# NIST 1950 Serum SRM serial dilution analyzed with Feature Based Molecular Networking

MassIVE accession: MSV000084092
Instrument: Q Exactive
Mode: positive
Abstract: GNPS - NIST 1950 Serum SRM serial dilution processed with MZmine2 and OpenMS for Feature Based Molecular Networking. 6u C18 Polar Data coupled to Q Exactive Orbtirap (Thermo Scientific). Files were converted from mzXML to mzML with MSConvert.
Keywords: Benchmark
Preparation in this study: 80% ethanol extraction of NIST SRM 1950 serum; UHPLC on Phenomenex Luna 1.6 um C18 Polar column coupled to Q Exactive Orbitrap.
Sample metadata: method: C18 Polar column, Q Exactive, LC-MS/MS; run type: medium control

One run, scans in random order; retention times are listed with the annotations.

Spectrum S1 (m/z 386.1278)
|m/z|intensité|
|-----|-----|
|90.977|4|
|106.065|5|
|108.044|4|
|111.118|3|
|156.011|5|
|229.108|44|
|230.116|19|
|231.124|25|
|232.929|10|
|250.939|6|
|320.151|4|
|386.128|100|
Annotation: C18H20N5O3S+; most likely C18H19N5O3S as [M+H]+. No structure assigned. Likely class: Benzene and substituted derivatives. RT = 400 s.
Candidates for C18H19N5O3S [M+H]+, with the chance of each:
Nc1ccc(S(=O)(=O)Nc2nc3ccccc3nc2N2CCOCC2)cc1: 0.11
none of these: 0.89
Peak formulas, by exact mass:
106.065: C7H8N+
108.044: C6H6NO+
156.011: C6H6NO2S+
229.108: C12H13N4O+ loss of C6H7NO2S
230.116: C12H14N4O+•
231.124: C12H15N4O+ loss of C6H5NO2S
320.151: C18H18N5O+ loss of H2O2S
386.128: precursor

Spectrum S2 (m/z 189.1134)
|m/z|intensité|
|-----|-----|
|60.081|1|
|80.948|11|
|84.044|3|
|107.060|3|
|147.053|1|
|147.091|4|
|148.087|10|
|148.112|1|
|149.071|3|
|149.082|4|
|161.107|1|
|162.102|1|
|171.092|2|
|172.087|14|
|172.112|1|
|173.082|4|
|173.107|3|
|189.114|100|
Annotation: Ion formula C10H13N4+; adduct and structure open. RT = 767 s.
Peak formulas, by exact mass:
107.060: C6H7N2+ loss of C4H6N2
147.091: C9H11N2+ loss of CH2N2
148.087: C8H10N3+ loss of C2H3N
149.082: C7H9N4+ loss of C3H4
162.102: C9H12N3+ loss of HCN
172.087: C10H10N3+ loss of NH3
173.082: C9H9N4+ loss of CH4
189.114: precursor

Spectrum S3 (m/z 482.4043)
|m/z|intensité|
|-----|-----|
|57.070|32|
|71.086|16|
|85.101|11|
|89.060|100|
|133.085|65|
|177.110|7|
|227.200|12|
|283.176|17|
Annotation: C25H56NO7+; most likely C25H52O7 as [M+NH4]+. No structure assigned. Likely class: Organooxygen compounds. RT = 520 s.
Candidates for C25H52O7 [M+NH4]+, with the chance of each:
CCCCCCCCCCCCCOCCOCCOCCOCCOCCOCCO: 0.30
CC(C)CCCCCCCCCCOCCOCCOCCOCCOCCOCCO: 0.11
none of these: 0.59
Peak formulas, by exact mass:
57.070: C4H9+
71.086: C5H11+
85.101: C6H13+
227.200: C14H27O2+
283.176: C12H27O7+ loss of C13H29N

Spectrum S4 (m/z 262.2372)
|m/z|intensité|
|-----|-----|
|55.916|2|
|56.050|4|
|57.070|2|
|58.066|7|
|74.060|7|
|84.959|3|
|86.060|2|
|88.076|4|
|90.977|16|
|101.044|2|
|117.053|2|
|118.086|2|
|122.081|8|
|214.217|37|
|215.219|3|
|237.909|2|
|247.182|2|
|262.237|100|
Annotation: Ion formula C14H32NO3+; adduct and structure open. Likely class: Organonitrogen compounds. RT = 333 s.
Candidates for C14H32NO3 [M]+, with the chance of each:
CCCCCCCCCC[N+](O)(CCO)CCO (in silico): 0.15
none of these: 0.85
Peak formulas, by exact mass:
56.050: C3H6N+
57.070: C4H9+
58.066: C3H8N+
74.060: C3H8NO+ loss of C11H24O2
86.060: C4H8NO+ loss of C10H24O2
88.076: C4H10NO+ loss of C10H22O2
118.086: C5H12NO2+ loss of C9H20O
122.081: C4H12NO3+ loss of C10H20
214.217: C13H28NO+ loss of CH4O2
262.237: precursor

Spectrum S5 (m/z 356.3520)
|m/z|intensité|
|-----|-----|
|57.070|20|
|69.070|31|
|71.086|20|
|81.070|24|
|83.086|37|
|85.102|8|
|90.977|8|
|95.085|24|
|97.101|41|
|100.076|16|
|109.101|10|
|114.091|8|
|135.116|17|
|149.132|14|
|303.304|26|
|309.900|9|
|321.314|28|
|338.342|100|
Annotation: Ion formula C22H46NO2+; adduct and structure open. Likely class: Fatty Acyls. RT = 548 s.
Peak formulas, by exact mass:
57.070: C4H9+
69.070: C5H9+
71.086: C5H11+
81.070: C6H9+
83.086: C6H11+
85.102: C6H13+
95.085: C7H11+
97.101: C7H13+
100.076: C5H10NO+
109.101: C8H13+
114.091: C6H12NO+
135.116: C10H15+
149.132: C11H17+
303.304: C22H39+ loss of 2 H2O + NH3
321.314: C22H41O+ loss of H2O + NH3
338.342: C22H44NO+ loss of H2O

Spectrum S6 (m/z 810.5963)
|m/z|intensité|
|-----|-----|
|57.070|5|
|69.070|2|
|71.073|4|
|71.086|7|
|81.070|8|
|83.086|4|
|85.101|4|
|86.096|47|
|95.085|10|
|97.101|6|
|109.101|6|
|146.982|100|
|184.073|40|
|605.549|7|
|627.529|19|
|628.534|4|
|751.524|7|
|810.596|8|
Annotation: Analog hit: PC 34:1 | [M+Na]+ | delta +28.0313 | +C2H4. Likely C44H86NO8P, observed as [M+Na]+. Likely change: C2H4 more (chain two carbons longer, or two methyls). Treat the relationship as a lead only. RT = 770 s.
Peak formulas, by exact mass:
71.086: C5H11+
81.070: C6H9+
83.086: C6H11+
86.096: C5H12N+
95.085: C7H11+
97.101: C7H13+
109.101: C8H13+
146.982: C2H5NaO4P+
751.524: C41H77NaO8P+ loss of C3H9N
810.596: precursor

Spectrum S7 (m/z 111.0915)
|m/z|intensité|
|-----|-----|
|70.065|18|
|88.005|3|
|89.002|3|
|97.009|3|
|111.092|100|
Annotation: Ion formula C6H11N2+; adduct and structure open. RT = 717 s.
Peak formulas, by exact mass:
70.065: C4H8N+ loss of C2H3N
111.092: precursor

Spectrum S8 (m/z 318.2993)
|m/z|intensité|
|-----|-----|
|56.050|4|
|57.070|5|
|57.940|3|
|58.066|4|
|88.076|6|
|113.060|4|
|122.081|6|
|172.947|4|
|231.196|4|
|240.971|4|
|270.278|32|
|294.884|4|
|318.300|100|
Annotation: Ion formula C18H40NO3+; adduct and structure open. Likely class: Organonitrogen compounds. RT = 403 s.
Candidates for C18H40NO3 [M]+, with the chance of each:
CCCCCCCCCCCCCC[N+](O)(CCO)CCO (in silico): 0.15
CCCCCCCCCCCCCC[N+](CO)(CO)CCO (in silico): 0.05
none of these: 0.80
Peak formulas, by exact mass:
56.050: C3H6N+
57.070: C4H9+
58.066: C3H8N+
88.076: C4H10NO+
113.060: C6H9O2+
122.081: C4H12NO3+ loss of C14H28
231.196: C13H27O3+ loss of C5H13N
270.278: C17H36NO+ loss of CH4O2
318.300: precursor

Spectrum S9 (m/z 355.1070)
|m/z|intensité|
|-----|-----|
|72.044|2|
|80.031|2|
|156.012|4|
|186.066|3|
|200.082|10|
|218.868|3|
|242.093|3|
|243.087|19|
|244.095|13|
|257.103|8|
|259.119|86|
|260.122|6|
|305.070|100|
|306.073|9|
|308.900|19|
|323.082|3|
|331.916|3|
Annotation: C14H19N4O5S+; most likely C14H18N4O5S as [M+H]+. No structure assigned. RT = 339 s.
Peak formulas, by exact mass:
200.082: C11H10N3O+ loss of C3H9NO4S
243.087: C12H11N4O2+ loss of C2H8O3S
244.095: C12H12N4O2+•
257.103: C13H13N4O2+ loss of CH6O3S
259.119: C13H15N4O2+ loss of CH4O3S
305.070: C13H13N4O3S+ loss of CH6O2

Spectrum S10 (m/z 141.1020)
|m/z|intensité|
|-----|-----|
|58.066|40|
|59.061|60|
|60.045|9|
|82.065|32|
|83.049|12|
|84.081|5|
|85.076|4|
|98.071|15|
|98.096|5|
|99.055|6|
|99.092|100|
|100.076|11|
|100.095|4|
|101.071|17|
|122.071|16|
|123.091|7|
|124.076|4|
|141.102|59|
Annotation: Ion formula C7H13N2O+; adduct and structure open. RT = 766 s.
Peak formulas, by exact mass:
58.066: C3H8N+ loss of C4H5NO
59.061: C2H7N2+ loss of C5H6O
60.045: C2H6NO+ loss of C5H7N
82.065: C5H8N+ loss of C2H5NO
83.049: C5H7O+ loss of C2H6N2
84.081: C5H10N+ loss of C2H3NO
85.076: C4H9N2+ loss of C3H4O
98.096: C6H12N+ loss of HNCO
99.055: C4H7N2O+ loss of C3H6
99.092: C5H11N2+ loss of C2H2O
100.076: C5H10NO+ loss of C2H3N
101.071: C4H9N2O+ loss of C3H4
123.091: C7H11N2+ loss of H2O
124.076: C7H10NO+ loss of NH3
141.102: precursor

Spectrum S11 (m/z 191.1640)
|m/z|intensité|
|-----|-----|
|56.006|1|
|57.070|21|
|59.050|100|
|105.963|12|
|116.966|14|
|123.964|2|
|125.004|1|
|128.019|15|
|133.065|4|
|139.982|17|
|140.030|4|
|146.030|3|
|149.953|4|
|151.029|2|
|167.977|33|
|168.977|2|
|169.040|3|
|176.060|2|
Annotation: C10H23O3+; most likely C10H22O3 as [M+H]+. No structure assigned. Likely class: Organooxygen compounds. RT = 334 s.
Candidates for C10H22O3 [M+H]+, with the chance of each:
1-(1-butoxypropan-2-yloxy)propan-2-ol, CCCCOCC(C)OCC(C)O: 0.21
3-(3-butoxypropoxy)propan-1-ol, CCCCOCCCOCCCO (in silico): 0.05
2-(2-butoxypropoxy)propan-1-ol, CCCCOC(C)COC(C)CO: 0.04
none of these: 0.70
Peak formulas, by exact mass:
57.070: C4H9+ loss of C6H14O3
59.050: C3H7O+ loss of C7H16O2

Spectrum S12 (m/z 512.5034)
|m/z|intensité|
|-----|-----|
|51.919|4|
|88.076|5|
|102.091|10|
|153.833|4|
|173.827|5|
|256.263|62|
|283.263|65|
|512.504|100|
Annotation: Ion formula C32H66NO3+; adduct and structure open. RT = 566 s.
Peak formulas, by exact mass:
88.076: C4H10NO+
102.091: C5H12NO+
256.263: C16H34NO+
283.263: C18H35O2+
512.504: precursor

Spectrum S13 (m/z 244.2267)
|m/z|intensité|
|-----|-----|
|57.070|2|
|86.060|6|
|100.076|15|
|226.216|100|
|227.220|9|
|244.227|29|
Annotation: C14H30NO2+; most likely C14H29NO2 as [M+H]+. No structure assigned. RT = 335 s.
Peak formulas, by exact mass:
86.060: C4H8NO+ loss of C10H22O
100.076: C5H10NO+ loss of C9H20O
226.216: C14H28NO+ loss of H2O
244.227: precursor

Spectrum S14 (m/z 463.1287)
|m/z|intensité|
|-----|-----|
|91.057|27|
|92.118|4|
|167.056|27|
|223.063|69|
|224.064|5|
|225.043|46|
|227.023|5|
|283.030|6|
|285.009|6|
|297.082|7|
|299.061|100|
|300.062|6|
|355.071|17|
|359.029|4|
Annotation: Ion formula C23H22F3N2O3S+; adduct and structure open. RT = 542 s.
Peak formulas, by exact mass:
91.057: C4H11S+
299.061: C16H13NO3S+•
359.029: C17H9F2N2O3S+ loss of C6H13F

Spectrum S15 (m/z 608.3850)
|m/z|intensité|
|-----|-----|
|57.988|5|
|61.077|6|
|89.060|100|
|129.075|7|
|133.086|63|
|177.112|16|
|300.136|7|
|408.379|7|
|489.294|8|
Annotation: HO-PEG13-OH, OCCOCCOCCOCCOCCOCCOCCOCCOCCOCCOCCOCCOCCO; C26H54O14, [M+NH4]+. No standard was run. Likely class: Organooxygen compounds. RT = 263 s.
Candidates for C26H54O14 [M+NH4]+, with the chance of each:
HO-PEG13-OH, OCCOCCOCCOCCOCCOCCOCCOCCOCCOCCOCCOCCOCCO: 0.94
none of these: 0.06
Peak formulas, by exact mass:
89.060: C4H9O2+
133.086: C6H13O3+
177.112: C8H17O4+

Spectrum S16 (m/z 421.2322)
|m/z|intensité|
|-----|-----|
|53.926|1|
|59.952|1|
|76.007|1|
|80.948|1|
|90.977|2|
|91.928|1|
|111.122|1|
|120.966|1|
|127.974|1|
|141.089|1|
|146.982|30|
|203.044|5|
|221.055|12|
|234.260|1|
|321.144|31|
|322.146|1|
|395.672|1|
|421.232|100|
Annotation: C18H39NaO7P+; most likely C18H39O7P as [M+Na]+. No structure assigned. RT = 481 s.
Candidates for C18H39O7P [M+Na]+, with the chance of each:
Tri(butoxyethyl)phosphate, CCCCOCCOP(=O)(OCCOCCCC)OCCOCCCC: 0.17
none of these: 0.83
Peak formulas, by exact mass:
141.089: C6H14NaO2+
146.982: C2H5NaO4P+
203.044: C6H13NaO4P+
221.055: C6H15NaO5P+
321.144: C12H27NaO6P+ loss of C6H12O
421.232: precursor

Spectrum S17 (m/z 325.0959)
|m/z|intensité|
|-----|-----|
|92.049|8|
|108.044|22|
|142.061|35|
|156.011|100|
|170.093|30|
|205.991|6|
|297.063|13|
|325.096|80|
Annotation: C13H17N4O4S+; most likely C13H16N4O4S as [M+H]+. No structure assigned. Likely class: Benzene and substituted derivatives. RT = 336 s.
Candidates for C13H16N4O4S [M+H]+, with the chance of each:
CCOc1nc(NS(=O)(=O)c2ccc(N)cc2)cc(OC)n1 (in silico): 0.09
CCOc1cc(NS(=O)(=O)c2ccc(N)cc2)nc(OC)n1 (in silico): 0.05
CCOc1cc(OC)nc(NS(=O)(=O)c2ccc(N)cc2)n1 (in silico): 0.03
none of these: 0.83
Peak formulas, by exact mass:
92.049: C6H6N+
108.044: C6H6NO+
142.061: C5H8N3O2+ loss of C8H9NO2S
156.011: C6H6NO2S+ loss of C7H11N3O2
170.093: C7H12N3O2+ loss of C6H5NO2S
325.096: precursor

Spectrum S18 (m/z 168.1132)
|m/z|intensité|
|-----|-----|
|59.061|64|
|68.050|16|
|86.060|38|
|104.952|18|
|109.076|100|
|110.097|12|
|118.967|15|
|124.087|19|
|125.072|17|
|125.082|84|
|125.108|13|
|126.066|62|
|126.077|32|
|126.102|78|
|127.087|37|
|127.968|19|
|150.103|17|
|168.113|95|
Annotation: Ion formula C8H14N3O+; adduct and structure open. RT = 602 s.
Peak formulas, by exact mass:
59.061: C2H7N2+ loss of C6H7NO
68.050: C4H6N+ loss of C4H8N2O
86.060: C4H8NO+ loss of C4H6N2
109.076: C6H9N2+ loss of C2H5NO
110.097: C7H12N+ loss of CH2N2O
124.087: C6H10N3+ loss of C2H4O
125.072: C6H9N2O+ loss of C2H5N
125.108: C7H13N2+ loss of HNCO
126.066: C5H8N3O+ loss of C3H6
126.102: C6H12N3+ loss of C2H2O
127.087: C6H11N2O+ loss of C2H3N
150.103: C8H12N3+ loss of H2O
168.113: precursor

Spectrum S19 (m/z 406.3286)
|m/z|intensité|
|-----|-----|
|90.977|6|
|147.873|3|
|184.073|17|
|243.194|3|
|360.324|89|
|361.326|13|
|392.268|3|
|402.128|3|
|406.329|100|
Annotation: C23H45NNaO3+; most likely C23H45NO3 as [M+Na]+. No structure assigned. This ion alone may not settle the call. RT = 586 s.
Peak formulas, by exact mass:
360.324: C22H43NNaO+ loss of CH2O2
406.329: precursor

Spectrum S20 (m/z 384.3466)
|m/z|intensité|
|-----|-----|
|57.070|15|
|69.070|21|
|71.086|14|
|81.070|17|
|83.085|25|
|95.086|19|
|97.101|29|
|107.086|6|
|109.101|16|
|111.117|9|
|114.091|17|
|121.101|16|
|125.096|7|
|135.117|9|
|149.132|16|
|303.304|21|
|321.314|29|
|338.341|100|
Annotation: C23H46NO3+; most likely C23H45NO3 as [M+H]+. No structure assigned. RT = 587 s.
Peak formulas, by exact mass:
57.070: C4H9+
69.070: C5H9+
71.086: C5H11+
81.070: C6H9+
83.085: C6H11+
95.086: C7H11+
97.101: C7H13+
107.086: C8H11+
109.101: C8H13+
111.117: C8H15+
114.091: C6H12NO+
121.101: C9H13+
125.096: C8H13O+
135.117: C10H15+
149.132: C11H17+
303.304: C22H39+ loss of CH7NO3
321.314: C22H41O+ loss of CH5NO2
338.341: C22H44NO+ loss of CH2O2

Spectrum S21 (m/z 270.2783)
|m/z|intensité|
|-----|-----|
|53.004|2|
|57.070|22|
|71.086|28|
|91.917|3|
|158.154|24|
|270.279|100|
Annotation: C17H36NO+; most likely C17H35NO as [M+H]+. No structure assigned. RT = 557 s.
Candidates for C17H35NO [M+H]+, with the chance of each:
N,N-bis(2-ethylhexyl)formamide, CCCCC(CC)CN(C=O)CC(CC)CCCC: 0.28
N,N-dioctylformamide, CCCCCCCCN(C=O)CCCCCCCC: 0.06
N-octylnonanamide, CCCCCCCCNC(=O)CCCCCCCC: 0.04
none of these: 0.62
Peak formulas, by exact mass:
57.070: C4H9+
71.086: C5H11+ loss of C12H25NO
158.154: C9H20NO+ loss of C8H16
270.279: precursor

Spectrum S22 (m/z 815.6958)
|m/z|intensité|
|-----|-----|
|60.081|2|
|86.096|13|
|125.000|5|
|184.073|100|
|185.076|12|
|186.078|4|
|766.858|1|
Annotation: Fragments are those of a sphingomyelin. Mass fits SM 42:1;O2, C47H95N2O6P, as [M+H]+. RT = 558 s.
Peak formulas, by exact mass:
86.096: C5H12N+
125.000: C2H6O4P+
184.073: C5H15NO4P+

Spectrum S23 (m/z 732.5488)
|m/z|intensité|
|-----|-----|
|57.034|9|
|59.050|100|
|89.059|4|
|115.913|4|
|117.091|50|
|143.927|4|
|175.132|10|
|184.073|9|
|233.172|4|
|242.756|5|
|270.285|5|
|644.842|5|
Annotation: PPG (12), CC(O)COC(C)COC(C)COC(C)COC(C)COC(C)COC(C)COC(C)COC(C)COC(C)COC(C)COC(C)CO; C36H74O13, [M+NH4]+. No standard was run. RT = 446 s.
Candidates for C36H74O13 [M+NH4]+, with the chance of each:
PPG (12), CC(O)COC(C)COC(C)COC(C)COC(C)COC(C)COC(C)COC(C)COC(C)COC(C)COC(C)COC(C)CO: 0.93
none of these: 0.07
Peak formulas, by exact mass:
57.034: C3H5O+
59.050: C3H7O+
89.059: C4H9O2+
117.091: C6H13O2+
175.132: C9H19O3+

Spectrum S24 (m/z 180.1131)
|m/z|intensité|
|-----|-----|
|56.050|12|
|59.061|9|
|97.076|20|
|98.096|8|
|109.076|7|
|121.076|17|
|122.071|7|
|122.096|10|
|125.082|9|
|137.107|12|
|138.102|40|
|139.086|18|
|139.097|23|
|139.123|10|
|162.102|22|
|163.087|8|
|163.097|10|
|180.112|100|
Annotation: Ion formula C9H14N3O+; adduct and structure open. RT = 767 s.
Peak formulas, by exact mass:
56.050: C3H6N+ loss of C6H8N2O
59.061: C2H7N2+ loss of C7H7NO
97.076: C5H9N2+ loss of C4H5NO
98.096: C6H12N+ loss of C3H2N2O
109.076: C6H9N2+ loss of C3H5NO
121.076: C7H9N2+ loss of C2H5NO
122.071: C6H8N3+ loss of C3H6O
122.096: C8H12N+ loss of CH2N2O
137.107: C8H13N2+ loss of HNCO
138.102: C7H12N3+ loss of C2H2O
139.086: C7H11N2O+ loss of C2H3N
162.102: C9H12N3+ loss of H2O
163.087: C9H11N2O+ loss of NH3
180.112: precursor

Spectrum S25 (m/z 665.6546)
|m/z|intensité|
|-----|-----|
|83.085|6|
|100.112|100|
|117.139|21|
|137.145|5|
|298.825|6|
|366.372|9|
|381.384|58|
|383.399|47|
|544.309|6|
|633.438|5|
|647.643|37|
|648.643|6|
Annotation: C42H85N2O3+; most likely C42H84N2O3 as [M+H]+. No structure assigned. Likely class: Fatty Acyls. RT = 716 s.
Candidates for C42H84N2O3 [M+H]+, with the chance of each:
CCCCCCCCCCCCCCCCCC(=O)NCCCCCCNC(=O)CCCCCCCCCCC(O)CCCCCC (in silico): 0.18
CCCCCCCCCCCCCCCCCC(=O)NCCCCCCNC(=O)CC(O)CCCCCCCCCCCCCCC (in silico): 0.03
none of these: 0.79
Peak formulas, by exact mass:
83.085: C6H11+
100.112: C6H14N+
117.139: C6H17N2+
366.372: C24H48NO+
381.384: C24H49N2O+
383.399: C24H51N2O+
647.643: C42H83N2O2+ loss of H2O
